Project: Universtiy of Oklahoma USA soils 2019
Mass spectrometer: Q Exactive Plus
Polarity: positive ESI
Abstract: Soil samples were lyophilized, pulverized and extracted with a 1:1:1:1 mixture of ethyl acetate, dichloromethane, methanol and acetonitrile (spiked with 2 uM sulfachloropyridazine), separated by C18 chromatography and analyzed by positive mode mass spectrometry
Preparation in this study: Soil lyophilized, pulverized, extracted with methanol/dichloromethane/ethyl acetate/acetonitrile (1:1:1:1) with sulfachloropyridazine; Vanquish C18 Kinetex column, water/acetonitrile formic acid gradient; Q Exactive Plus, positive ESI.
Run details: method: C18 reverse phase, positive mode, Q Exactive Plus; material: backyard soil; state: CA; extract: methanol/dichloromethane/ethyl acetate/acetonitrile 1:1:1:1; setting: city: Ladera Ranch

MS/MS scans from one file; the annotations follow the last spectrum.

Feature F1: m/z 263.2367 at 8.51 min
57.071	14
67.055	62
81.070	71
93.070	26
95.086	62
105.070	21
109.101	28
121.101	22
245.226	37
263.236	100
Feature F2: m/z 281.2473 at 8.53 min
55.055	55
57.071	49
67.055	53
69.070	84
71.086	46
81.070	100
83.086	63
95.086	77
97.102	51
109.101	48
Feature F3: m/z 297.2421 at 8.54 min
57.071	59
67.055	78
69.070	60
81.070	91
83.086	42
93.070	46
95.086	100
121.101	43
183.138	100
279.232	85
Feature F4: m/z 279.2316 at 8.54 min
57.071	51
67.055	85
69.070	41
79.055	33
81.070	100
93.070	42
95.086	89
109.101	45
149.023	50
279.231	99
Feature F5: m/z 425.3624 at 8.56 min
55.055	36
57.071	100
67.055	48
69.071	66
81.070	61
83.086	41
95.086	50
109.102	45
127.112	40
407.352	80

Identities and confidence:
F1 (263.2367): Ion formula C18H31O+; adduct and structure open. Class: Fatty Acyls.
Peak assignments: m/z 263.236 precursor; m/z 121.101 C9H13+; m/z 109.101 C8H13+; m/z 105.070 C8H9+; m/z 95.086 C7H11+; m/z 93.070 C7H9+; m/z 81.070 C6H9+; m/z 67.055 C5H7+; m/z 57.071 C4H9+
F2 (281.2473): Ion formula C18H33O2+; adduct and structure open. Class: Fatty Acyls.
Peak assignments: m/z 109.101 C8H13+; m/z 97.102 C7H13+; m/z 95.086 C7H11+; m/z 83.086 C6H11+; m/z 81.070 C6H9+; m/z 71.086 C5H11+; m/z 69.070 C5H9+; m/z 67.055 C5H7+; m/z 57.071 C4H9+; m/z 55.055 C4H7+
F3 (297.2421): Ion formula C18H33O3+; adduct and structure open.
Peak assignments: m/z 279.232 C18H31O2+ (loss of H2O); m/z 183.138 C11H19O2+; m/z 121.101 C9H13+; m/z 95.086 C7H11+; m/z 93.070 C7H9+; m/z 83.086 C6H11+; m/z 81.070 C6H9+; m/z 69.070 C5H9+; m/z 67.055 C5H7+; m/z 57.071 C4H9+
F4 (279.2316): Ion formula C18H31O2+; adduct and structure open. Class: Fatty Acyls.
Peak assignments: m/z 279.231 precursor; m/z 109.101 C8H13+; m/z 95.086 C7H11+; m/z 93.070 C7H9+; m/z 81.070 C6H9+; m/z 79.055 C6H7+; m/z 69.070 C5H9+; m/z 67.055 C5H7+; m/z 57.071 C4H9+
F5 (425.3624): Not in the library, but it fragments like MG 24:1 offset by -16.0313 = -CH4. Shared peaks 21, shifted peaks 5. Likely C26H48O4, observed as [M+H]+. The formula is firmer than the structure.
Peak assignments: m/z 109.102 C8H13+; m/z 95.086 C7H11+; m/z 83.086 C6H11+; m/z 81.070 C6H9+; m/z 69.071 C5H9+; m/z 67.055 C5H7+; m/z 57.071 C4H9+; m/z 55.055 C4H7+
